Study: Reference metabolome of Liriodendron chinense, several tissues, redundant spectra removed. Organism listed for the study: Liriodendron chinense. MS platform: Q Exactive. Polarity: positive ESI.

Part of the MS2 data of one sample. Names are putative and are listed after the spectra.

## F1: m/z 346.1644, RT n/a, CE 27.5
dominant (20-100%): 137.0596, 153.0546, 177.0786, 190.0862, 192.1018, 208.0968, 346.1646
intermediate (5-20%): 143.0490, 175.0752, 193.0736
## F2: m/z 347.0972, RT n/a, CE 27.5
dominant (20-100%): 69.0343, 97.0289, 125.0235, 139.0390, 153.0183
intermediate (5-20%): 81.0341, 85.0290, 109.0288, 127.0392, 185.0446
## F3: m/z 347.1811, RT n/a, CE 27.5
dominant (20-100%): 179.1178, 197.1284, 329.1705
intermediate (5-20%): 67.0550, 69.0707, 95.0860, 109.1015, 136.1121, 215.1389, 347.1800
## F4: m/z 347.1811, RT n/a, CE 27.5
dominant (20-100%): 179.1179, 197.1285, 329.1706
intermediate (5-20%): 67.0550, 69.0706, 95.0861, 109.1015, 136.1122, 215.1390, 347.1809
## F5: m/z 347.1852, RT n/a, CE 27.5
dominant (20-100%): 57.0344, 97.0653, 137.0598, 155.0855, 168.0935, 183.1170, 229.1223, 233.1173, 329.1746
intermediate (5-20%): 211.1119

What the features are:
F1 (346.1644): Fragments: 208.0968 C11H14NO3+, 192.1018 C11H14NO2+. Ion C19H24NO5+, likely [M+H]+ of C19H23NO5; structure open. Likely class: Isoquinolines and derivatives. Estimated probability 0.98.
F2 (347.0972): The ion is C14H19O10+.
F3 (347.1811): Ion C15H27N2O7+, likely [M+H]+ of C15H26N2O7; structure open. Likely class: Fatty Acyls.
F4 (347.1811): Main product ions: 197.1285 C10H17N2O2+, 179.1179 C10H15N2O+. Ion C15H27N2O7+, likely [M+H]+ of C15H26N2O7; structure open. Likely class: Fatty Acyls. Estimated probability 0.99.
F5 (347.1852): Fragments: 229.1223 C15H17O2+, 97.0653 C6H9O+. The ion is C20H27O5+. Estimated probability 0.99.
